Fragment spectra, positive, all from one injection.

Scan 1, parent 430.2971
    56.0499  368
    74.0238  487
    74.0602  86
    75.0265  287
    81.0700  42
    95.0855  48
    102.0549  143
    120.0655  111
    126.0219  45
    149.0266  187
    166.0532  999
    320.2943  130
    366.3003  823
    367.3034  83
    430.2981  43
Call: Likely formula C23H43NO4S ([M+H]+, ion C23H44NO4S+). Class: Carboxylic acids and derivatives. (p = 0.98). Retention 4.7 min.
Peaks: 430.2981: C23H44NO4S+ precursor; 366.3003: C22H40NO3+ (loss of CH4OS); 320.2943: C21H38NO+; 166.0532: C5H12NO3S+; 149.0266: C5H9O3S+; 126.0219: C2H8NO3S+; 120.0655: C4H10NO3+; 102.0549: C4H8NO2+; 95.0855: C7H11+; 81.0700: C6H9+; 75.0265: C3H7S+; 74.0602: C3H8NO+; 74.0238: C2H4NO2+; 56.0499: C3H6N+

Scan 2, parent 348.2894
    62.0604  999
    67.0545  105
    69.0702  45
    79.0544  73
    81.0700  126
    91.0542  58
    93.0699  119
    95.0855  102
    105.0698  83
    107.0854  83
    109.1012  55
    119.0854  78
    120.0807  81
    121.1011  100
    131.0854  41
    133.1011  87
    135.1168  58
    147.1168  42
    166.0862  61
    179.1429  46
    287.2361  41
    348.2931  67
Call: Fragments are those of a N-acylethanolamine. Mass fits NAE 20:4, C22H37NO2, as [M+H]+. Retention 4.7 min.
Peaks: 348.2931: C22H38NO2+ precursor; 287.2361: C20H31O+ (loss of C2H7NO); 179.1429: C12H19O+; 166.0862: C9H12NO2+; 147.1168: C11H15+; 135.1168: C10H15+; 133.1011: C10H13+; 131.0854: C10H11+; 121.1011: C9H13+; 120.0807: C8H10N+; 119.0854: C9H11+; 109.1012: C8H13+; 107.0854: C8H11+; 105.0698: C8H9+; 95.0855: C7H11+; 93.0699: C7H9+; 91.0542: C7H7+; 81.0700: C6H9+; 79.0544: C6H7+; 69.0702: C5H9+; 67.0545: C5H7+; 62.0604: C2H8NO+

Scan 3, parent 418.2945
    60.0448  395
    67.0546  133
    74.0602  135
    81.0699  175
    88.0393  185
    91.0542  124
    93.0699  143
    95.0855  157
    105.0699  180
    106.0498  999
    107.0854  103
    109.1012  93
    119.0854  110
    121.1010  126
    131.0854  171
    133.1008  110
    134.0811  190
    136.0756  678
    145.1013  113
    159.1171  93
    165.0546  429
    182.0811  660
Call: [M+H]+ of FA 16:1 amide of tyrosine, C25H39NO4; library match, given at the level the spectrum supports. Compound class: N-acyl amide. Retention 4.7 min.
Peaks: 182.0811: C9H12NO3+; 165.0546: C9H9O3+; 159.1171: C12H15+; 145.1013: C11H13+; 136.0756: C8H10NO+; 133.1008: C10H13+; 131.0854: C10H11+; 121.1010: C9H13+; 119.0854: C9H11+; 109.1012: C8H13+; 107.0854: C8H11+; 106.0498: C3H8NO3+; 105.0699: C8H9+; 95.0855: C7H11+; 93.0699: C7H9+; 91.0542: C7H7+; 88.0393: C3H6NO2+; 81.0699: C6H9+; 67.0546: C5H7+; 60.0448: C2H6NO+

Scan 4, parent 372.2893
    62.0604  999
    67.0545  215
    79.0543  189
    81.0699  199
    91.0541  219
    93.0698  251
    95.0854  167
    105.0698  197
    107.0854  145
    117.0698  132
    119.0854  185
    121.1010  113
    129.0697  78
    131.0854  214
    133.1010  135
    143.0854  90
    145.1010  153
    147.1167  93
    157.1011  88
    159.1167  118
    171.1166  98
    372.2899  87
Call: N-acylethanolamine; NAE 22:6; C24H37NO2; [M+H]+. Retention 4.8 min.
Peaks: 372.2899: C24H38NO2+ precursor; 171.1166: C13H15+; 159.1167: C12H15+; 157.1011: C12H13+; 147.1167: C11H15+; 145.1010: C11H13+; 143.0854: C11H11+; 133.1010: C10H13+; 131.0854: C10H11+; 129.0697: C10H9+; 121.1010: C9H13+; 119.0854: C9H11+; 117.0698: C9H9+; 107.0854: C8H11+; 105.0698: C8H9+; 95.0854: C7H11+; 93.0698: C7H9+; 91.0541: C7H7+; 81.0699: C6H9+; 79.0543: C6H7+; 67.0545: C5H7+; 62.0604: C2H8NO+

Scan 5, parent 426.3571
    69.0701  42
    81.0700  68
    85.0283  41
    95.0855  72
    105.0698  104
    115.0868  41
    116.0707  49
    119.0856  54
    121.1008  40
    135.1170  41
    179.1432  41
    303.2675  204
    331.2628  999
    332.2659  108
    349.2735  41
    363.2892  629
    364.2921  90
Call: Likely formula C25H44O4 ([M+NH4]+, ion C25H48NO4+). (p = 0.93). Retention 4.8 min.
Peaks: 363.2892: C23H39O3+ (loss of C2H9NO); 349.2735: C22H37O3+ (loss of C3H11NO); 331.2628: C22H35O2+ (loss of C3H13NO2); 179.1432: C12H19O+; 135.1170: C10H15+; 121.1008: C9H13+; 119.0856: C9H11+; 105.0698: C8H9+; 95.0855: C7H11+; 85.0283: C4H5O2+; 81.0700: C6H9+; 69.0701: C5H9+

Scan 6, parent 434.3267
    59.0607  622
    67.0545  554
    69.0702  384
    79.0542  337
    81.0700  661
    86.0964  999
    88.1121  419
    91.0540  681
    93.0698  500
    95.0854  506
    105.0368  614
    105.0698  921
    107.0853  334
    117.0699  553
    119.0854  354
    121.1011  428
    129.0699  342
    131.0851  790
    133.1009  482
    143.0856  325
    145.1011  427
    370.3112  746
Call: Likely formula C26H43NO4 ([M+H]+, ion C26H44NO4+). Class: Carboxylic acids and derivatives. (p = 0.84). Retention 4.8 min.
Peaks: 370.3112: C25H40NO+ (loss of CH2O2 + H2O); 145.1011: C11H13+; 143.0856: C11H11+; 133.1009: C10H13+; 131.0851: C10H11+; 129.0699: C10H9+; 121.1011: C9H13+; 119.0854: C9H11+; 117.0699: C9H9+; 107.0853: C8H11+; 105.0698: C8H9+; 95.0854: C7H11+; 93.0698: C7H9+; 91.0540: C7H7+; 88.1121: C5H14N+; 86.0964: C5H12N+; 81.0700: C6H9+; 79.0542: C6H7+; 69.0702: C5H9+; 67.0545: C5H7+

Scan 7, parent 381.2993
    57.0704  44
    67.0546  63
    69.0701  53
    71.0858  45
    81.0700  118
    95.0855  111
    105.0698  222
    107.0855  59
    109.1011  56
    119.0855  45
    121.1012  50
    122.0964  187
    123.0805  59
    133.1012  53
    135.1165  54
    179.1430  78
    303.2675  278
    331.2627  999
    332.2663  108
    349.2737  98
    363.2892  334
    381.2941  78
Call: Composition C23H41O4+; not identified further. (p = 1.00). Retention 4.8 min.
Peaks: 363.2892: C23H39O3+ (loss of H2O); 349.2737: C22H37O3+ (loss of CH4O); 331.2627: C22H35O2+ (loss of CH6O2); 303.2675: C21H35O+ (loss of C2H6O3); 179.1430: C12H19O+; 135.1165: C10H15+; 133.1012: C10H13+; 123.0805: C8H11O+; 121.1012: C9H13+; 119.0855: C9H11+; 109.1011: C8H13+; 107.0855: C8H11+; 105.0698: C8H9+; 95.0855: C7H11+; 81.0700: C6H9+; 71.0858: C5H11+; 69.0701: C5H9+; 67.0546: C5H7+; 57.0704: C4H9+

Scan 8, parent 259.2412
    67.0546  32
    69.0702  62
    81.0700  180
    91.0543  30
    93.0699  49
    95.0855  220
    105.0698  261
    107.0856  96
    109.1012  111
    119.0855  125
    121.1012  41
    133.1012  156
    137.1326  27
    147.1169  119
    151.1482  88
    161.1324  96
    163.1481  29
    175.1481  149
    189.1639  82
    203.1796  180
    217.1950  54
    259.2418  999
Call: Composition C19H31+; not identified further. (p = 1.00). Retention 4.8 min.
Peaks: 259.2418: C19H31+ precursor; 217.1950: C16H25+ (loss of C3H6); 203.1796: C15H23+ (loss of C4H8); 189.1639: C14H21+ (loss of C5H10); 175.1481: C13H19+ (loss of C6H12); 163.1481: C12H19+ (loss of C7H12); 161.1324: C12H17+ (loss of C7H14); 151.1482: C11H19+; 147.1169: C11H15+; 137.1326: C10H17+; 133.1012: C10H13+; 121.1012: C9H13+; 119.0855: C9H11+; 109.1012: C8H13+; 107.0856: C8H11+; 105.0698: C8H9+; 95.0855: C7H11+; 93.0699: C7H9+; 91.0543: C7H7+; 81.0700: C6H9+; 69.0702: C5H9+; 67.0546: C5H7+

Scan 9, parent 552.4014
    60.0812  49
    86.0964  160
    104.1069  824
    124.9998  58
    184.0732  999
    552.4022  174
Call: Fragments are those of a lysophosphatidylcholine. Mass fits LPC 20:0, C28H58NO7P, as [M+H]+. Retention 4.9 min.
Peaks: 552.4022: C28H59NO7P+ precursor; 184.0732: C5H15NO4P+; 124.9998: C2H6O4P+; 104.1069: C5H14NO+; 86.0964: C5H12N+; 60.0812: C3H10N+

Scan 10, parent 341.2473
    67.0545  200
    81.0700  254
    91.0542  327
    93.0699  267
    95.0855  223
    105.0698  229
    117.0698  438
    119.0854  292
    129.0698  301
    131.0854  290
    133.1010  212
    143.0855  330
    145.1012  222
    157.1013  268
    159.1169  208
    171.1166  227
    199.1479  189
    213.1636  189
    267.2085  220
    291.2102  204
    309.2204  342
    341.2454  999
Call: Composition C23H33O2+; not identified further. (p = 1.00). Retention 4.9 min.
Peaks: 341.2454: C23H33O2+ precursor; 309.2204: C22H29O+ (loss of CH4O); 291.2102: C22H27+ (loss of CH6O2); 213.1636: C16H21+; 199.1479: C15H19+; 171.1166: C13H15+; 159.1169: C12H15+; 157.1013: C12H13+; 145.1012: C11H13+; 143.0855: C11H11+; 133.1010: C10H13+; 131.0854: C10H11+; 129.0698: C10H9+; 119.0854: C9H11+; 117.0698: C9H9+; 105.0698: C8H9+; 95.0855: C7H11+; 93.0699: C7H9+; 91.0542: C7H7+; 81.0700: C6H9+; 67.0545: C5H7+

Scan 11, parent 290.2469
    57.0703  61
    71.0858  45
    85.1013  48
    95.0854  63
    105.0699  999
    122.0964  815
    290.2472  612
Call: Likely formula C19H31NO ([M+H]+, ion C19H32NO+). Class: Fatty Acyls. (p = 0.79). Retention 4.9 min.
Candidates for C19H31NO [M+H]+, with the chance of each: 16% N-(2-phenylethyl)undecanamide, CCCCCCCCCCC(=O)NCCc1ccccc1 (in silico); 84% not listed
Peaks: 290.2472: C19H32NO+ precursor; 122.0964: C8H12N+; 105.0699: C8H9+; 95.0854: C7H11+; 85.1013: C6H13+; 71.0858: C5H11+; 57.0703: C4H9+

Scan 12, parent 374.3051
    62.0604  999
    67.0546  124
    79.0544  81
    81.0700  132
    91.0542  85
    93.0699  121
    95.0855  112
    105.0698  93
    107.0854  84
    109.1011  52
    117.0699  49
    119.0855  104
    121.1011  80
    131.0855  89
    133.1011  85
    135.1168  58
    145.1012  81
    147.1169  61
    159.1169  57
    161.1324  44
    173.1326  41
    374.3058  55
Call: N-acylethanolamine; NAE 22:5; C24H39NO2; [M+H]+. Retention 4.9 min.
Peaks: 374.3058: C24H40NO2+ precursor; 173.1326: C13H17+; 161.1324: C12H17+; 159.1169: C12H15+; 147.1169: C11H15+; 145.1012: C11H13+; 135.1168: C10H15+; 133.1011: C10H13+; 131.0855: C10H11+; 121.1011: C9H13+; 119.0855: C9H11+; 117.0699: C9H9+; 109.1011: C8H13+; 107.0854: C8H11+; 105.0698: C8H9+; 95.0855: C7H11+; 93.0699: C7H9+; 91.0542: C7H7+; 81.0700: C6H9+; 79.0544: C6H7+; 67.0546: C5H7+; 62.0604: C2H8NO+

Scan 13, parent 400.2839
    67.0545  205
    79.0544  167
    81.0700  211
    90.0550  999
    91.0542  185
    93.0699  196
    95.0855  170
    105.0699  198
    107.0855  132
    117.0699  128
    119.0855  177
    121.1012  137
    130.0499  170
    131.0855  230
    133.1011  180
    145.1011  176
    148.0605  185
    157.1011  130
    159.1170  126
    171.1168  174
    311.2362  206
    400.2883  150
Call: Composition C25H38NO3+; not identified further. Class: Carboxylic acids and derivatives. (p = 1.00). Retention 4.9 min.
Peaks: 400.2883: C25H38NO3+ precursor; 311.2362: C22H31O+ (loss of C3H7NO2); 171.1168: C13H15+; 159.1170: C12H15+; 157.1011: C12H13+; 145.1011: C11H13+; 133.1011: C10H13+; 131.0855: C10H11+; 130.0499: C5H8NO3+; 121.1012: C9H13+; 119.0855: C9H11+; 117.0699: C9H9+; 107.0855: C8H11+; 105.0699: C8H9+; 95.0855: C7H11+; 93.0699: C7H9+; 91.0542: C7H7+; 90.0550: C3H8NO2+; 81.0700: C6H9+; 79.0544: C6H7+; 67.0545: C5H7+

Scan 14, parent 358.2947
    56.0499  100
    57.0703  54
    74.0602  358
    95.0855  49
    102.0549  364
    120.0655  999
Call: Level 2: Thr-C16:0 | C20H39NO4 | [M+H]+ | CCCCCCCCCCCCCCCC(=O)NC(C(=O)O)C(C)O Ambiguous: CCCCCCCCCCCCCCCC(=O)NC(CCO)C(=O)O fits too. Retention 4.9 min.
Peaks: 120.0655: C4H10NO3+; 102.0549: C4H8NO2+; 95.0855: C7H11+; 74.0602: C3H8NO+; 57.0703: C4H9+; 56.0499: C3H6N+

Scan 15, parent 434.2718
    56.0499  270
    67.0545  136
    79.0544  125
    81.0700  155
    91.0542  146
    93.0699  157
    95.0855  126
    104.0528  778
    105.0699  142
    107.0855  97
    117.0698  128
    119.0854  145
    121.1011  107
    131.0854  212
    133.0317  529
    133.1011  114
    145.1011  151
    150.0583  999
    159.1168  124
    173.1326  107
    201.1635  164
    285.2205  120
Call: [M+H]+ of FA 20:5 amide of methionine, C25H39NO3S; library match, given at the level the spectrum supports. Belongs to N-acyl amide. Retention 4.9 min.
Peaks: 285.2205: C20H29O+; 201.1635: C15H21+; 173.1326: C13H17+; 159.1168: C12H15+; 150.0583: C5H12NO2S+; 145.1011: C11H13+; 133.1011: C10H13+; 133.0317: C5H9O2S+; 131.0854: C10H11+; 121.1011: C9H13+; 119.0854: C9H11+; 117.0698: C9H9+; 107.0855: C8H11+; 105.0699: C8H9+; 104.0528: C4H10NS+; 95.0855: C7H11+; 93.0699: C7H9+; 91.0542: C7H7+; 81.0700: C6H9+; 79.0544: C6H7+

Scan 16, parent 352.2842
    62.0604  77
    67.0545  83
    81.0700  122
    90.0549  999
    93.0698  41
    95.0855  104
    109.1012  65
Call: Lipid FA 18:2 amide of alanine (C21H37NO3, [M+H]+), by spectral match. Double-bond position and branching are not determined. (N-acyl amide). Retention 5.0 min.
Peaks: 109.1012: C8H13+; 95.0855: C7H11+; 93.0698: C7H9+; 90.0549: C3H8NO2+; 81.0700: C6H9+; 67.0545: C5H7+; 62.0604: C2H8NO+

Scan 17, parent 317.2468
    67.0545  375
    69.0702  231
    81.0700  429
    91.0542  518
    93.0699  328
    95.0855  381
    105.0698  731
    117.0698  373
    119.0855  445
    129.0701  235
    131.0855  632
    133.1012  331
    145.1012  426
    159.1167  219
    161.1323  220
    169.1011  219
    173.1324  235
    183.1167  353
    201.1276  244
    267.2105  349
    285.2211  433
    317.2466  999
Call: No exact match. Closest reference: FA 20:4;O ([M+H-H2O]+ 303.2319), shifted by +14.0157 (+CH2). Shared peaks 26, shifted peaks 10. Ion formula C21H33O2+. Reads as one more CH2 (methylated form or homolog). Treat the relationship as a lead only. Retention 5.0 min.
Peaks: 317.2466: C21H33O2+ precursor; 285.2211: C20H29O+ (loss of CH4O); 267.2105: C20H27+ (loss of CH6O2); 201.1276: C14H17O+; 173.1324: C13H17+; 169.1011: C13H13+; 161.1323: C12H17+; 159.1167: C12H15+; 145.1012: C11H13+; 133.1012: C10H13+; 131.0855: C10H11+; 129.0701: C10H9+; 119.0855: C9H11+; 117.0698: C9H9+; 105.0698: C8H9+; 95.0855: C7H11+; 93.0699: C7H9+; 91.0542: C7H7+; 81.0700: C6H9+; 69.0702: C5H9+; 67.0545: C5H7+

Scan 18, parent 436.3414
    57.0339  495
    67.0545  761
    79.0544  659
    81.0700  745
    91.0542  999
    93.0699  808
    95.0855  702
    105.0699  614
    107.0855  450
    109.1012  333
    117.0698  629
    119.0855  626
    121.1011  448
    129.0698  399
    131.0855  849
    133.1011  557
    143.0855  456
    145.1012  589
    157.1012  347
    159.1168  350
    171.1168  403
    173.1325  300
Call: Composition C26H46NO4+; not identified further. (p = 0.99). Retention 5.0 min.
Peaks: 173.1325: C13H17+; 171.1168: C13H15+; 159.1168: C12H15+; 157.1012: C12H13+; 145.1012: C11H13+; 143.0855: C11H11+; 133.1011: C10H13+; 131.0855: C10H11+; 129.0698: C10H9+; 121.1011: C9H13+; 119.0855: C9H11+; 117.0698: C9H9+; 109.1012: C8H13+; 107.0855: C8H11+; 105.0699: C8H9+; 95.0855: C7H11+; 93.0699: C7H9+; 91.0542: C7H7+; 81.0700: C6H9+; 79.0544: C6H7+; 67.0545: C5H7+; 57.0339: C3H5O+

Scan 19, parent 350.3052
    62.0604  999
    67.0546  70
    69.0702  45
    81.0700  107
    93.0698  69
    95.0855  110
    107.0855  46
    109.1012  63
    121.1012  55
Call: NAE 20:3, C22H39NO2, [M+H]+; N-acylethanolamine by its class-specific fragments. Retention 5.0 min.
Peaks: 121.1012: C9H13+; 109.1012: C8H13+; 107.0855: C8H11+; 95.0855: C7H11+; 93.0698: C7H9+; 81.0700: C6H9+; 69.0702: C5H9+; 67.0546: C5H7+; 62.0604: C2H8NO+

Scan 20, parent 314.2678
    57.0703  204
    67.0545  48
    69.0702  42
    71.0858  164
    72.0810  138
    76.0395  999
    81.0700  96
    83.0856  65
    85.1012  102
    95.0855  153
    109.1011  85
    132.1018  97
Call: N-palmitoylglycine, C18H35NO3, [M+H]+, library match (level 2). SMILES CCCCCCCCCCCCCCCC(=O)NCC(=O)O The spectrum does not place double bonds or branches. Belongs to Organic acids and derivatives > Carboxylic acids and derivatives. Retention 5.0 min.
Peaks: 109.1011: C8H13+; 95.0855: C7H11+; 85.1012: C6H13+; 83.0856: C6H11+; 81.0700: C6H9+; 76.0395: C2H6NO2+; 71.0858: C5H11+; 69.0702: C5H9+; 67.0545: C5H7+; 57.0703: C4H9+

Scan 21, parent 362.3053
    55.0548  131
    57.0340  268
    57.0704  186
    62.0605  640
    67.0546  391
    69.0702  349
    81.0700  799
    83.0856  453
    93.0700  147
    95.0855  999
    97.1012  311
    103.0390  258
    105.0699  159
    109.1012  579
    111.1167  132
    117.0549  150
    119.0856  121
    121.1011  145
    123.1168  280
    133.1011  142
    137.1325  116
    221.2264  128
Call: Lipid: NAE 21:4 (C23H39NO2, [M+H]+). Retention 5.1 min.
Peaks: 221.2264: C16H29+; 137.1325: C10H17+; 133.1011: C10H13+; 123.1168: C9H15+; 121.1011: C9H13+; 119.0856: C9H11+; 111.1167: C8H15+; 109.1012: C8H13+; 105.0699: C8H9+; 97.1012: C7H13+; 95.0855: C7H11+; 93.0700: C7H9+; 83.0856: C6H11+; 81.0700: C6H9+; 69.0702: C5H9+; 67.0546: C5H7+; 62.0605: C2H8NO+; 57.0704: C4H9+; 57.0340: C3H5O+; 55.0548: C4H7+

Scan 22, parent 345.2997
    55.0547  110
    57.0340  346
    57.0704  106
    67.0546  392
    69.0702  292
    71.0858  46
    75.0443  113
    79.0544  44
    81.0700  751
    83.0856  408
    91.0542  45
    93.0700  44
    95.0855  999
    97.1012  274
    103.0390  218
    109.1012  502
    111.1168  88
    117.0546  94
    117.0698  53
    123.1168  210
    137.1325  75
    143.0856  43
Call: Likely formula C20H40O4 ([M+H]+, ion C20H41O4+). Class: Glycerolipids. (p = 0.96). Retention 5.1 min.
Candidates for C20H40O4 [M+H]+, with the chance of each: 24% 3-[(Z)-2-methoxyhexadec-4-enoxy]propane-1,2-diol, CCCCCCCCCCCC=CCC(COCC(O)CO)OC; 76% not listed
Peaks: 137.1325: C10H17+; 123.1168: C9H15+; 117.0698: C9H9+; 117.0546: C5H9O3+; 111.1168: C8H15+; 109.1012: C8H13+; 103.0390: C4H7O3+; 97.1012: C7H13+; 95.0855: C7H11+; 93.0700: C7H9+; 91.0542: C7H7+; 83.0856: C6H11+; 81.0700: C6H9+; 79.0544: C6H7+; 75.0443: C3H7O2+; 71.0858: C5H11+; 69.0702: C5H9+; 67.0546: C5H7+; 57.0704: C4H9+; 57.0340: C3H5O+; 55.0547: C4H7+

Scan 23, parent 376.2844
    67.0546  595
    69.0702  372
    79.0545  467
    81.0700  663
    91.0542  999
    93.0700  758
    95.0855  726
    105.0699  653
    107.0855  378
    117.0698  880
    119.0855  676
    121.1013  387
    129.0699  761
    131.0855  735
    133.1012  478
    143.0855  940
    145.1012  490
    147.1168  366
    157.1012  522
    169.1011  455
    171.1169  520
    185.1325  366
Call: Composition C23H38NO3+; not identified further. (p = 0.99). Retention 5.1 min.
Peaks: 185.1325: C14H17+; 171.1169: C13H15+; 169.1011: C13H13+; 157.1012: C12H13+; 147.1168: C11H15+; 145.1012: C11H13+; 143.0855: C11H11+; 133.1012: C10H13+; 131.0855: C10H11+; 129.0699: C10H9+; 121.1013: C9H13+; 119.0855: C9H11+; 117.0698: C9H9+; 107.0855: C8H11+; 105.0699: C8H9+; 95.0855: C7H11+; 93.0700: C7H9+; 91.0542: C7H7+; 81.0700: C6H9+; 79.0545: C6H7+; 69.0702: C5H9+; 67.0546: C5H7+

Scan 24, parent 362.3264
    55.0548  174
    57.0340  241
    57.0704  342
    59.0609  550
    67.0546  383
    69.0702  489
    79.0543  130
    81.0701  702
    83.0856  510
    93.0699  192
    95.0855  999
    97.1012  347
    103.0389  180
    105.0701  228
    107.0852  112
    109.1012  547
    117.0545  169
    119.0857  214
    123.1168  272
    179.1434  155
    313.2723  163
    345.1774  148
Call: Likely formula C20H40O4 ([M+NH4]+, ion C20H44NO4+). (p = 0.97). Retention 5.1 min.
Peaks: 313.2723: C19H37O3+ (loss of CH7NO); 179.1434: C12H19O+; 123.1168: C9H15+; 119.0857: C9H11+; 117.0545: C5H9O3+; 109.1012: C8H13+; 107.0852: C8H11+; 105.0701: C8H9+; 103.0389: C4H7O3+; 97.1012: C7H13+; 95.0855: C7H11+; 93.0699: C7H9+; 83.0856: C6H11+; 81.0701: C6H9+; 79.0543: C6H7+; 69.0702: C5H9+; 67.0546: C5H7+; 57.0704: C4H9+; 57.0340: C3H5O+; 55.0548: C4H7+

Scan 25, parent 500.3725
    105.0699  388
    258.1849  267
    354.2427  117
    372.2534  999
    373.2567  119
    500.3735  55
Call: Best ion formula, uncertain: C31H50NO4+. (p = 0.71). Retention 5.1 min.
Peaks: 500.3735: C31H50NO4+ precursor; 372.2534: C23H34NO3+; 354.2427: C23H32NO2+; 258.1849: C17H24NO+; 105.0699: C8H9+

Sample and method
Source given for the study: environmental samples
Mass spectrometer: Q Exactive
Preparation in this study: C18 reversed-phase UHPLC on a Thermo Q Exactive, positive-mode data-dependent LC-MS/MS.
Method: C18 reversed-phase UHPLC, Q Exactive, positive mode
Study: EMP 500 Metabolomics
Accession: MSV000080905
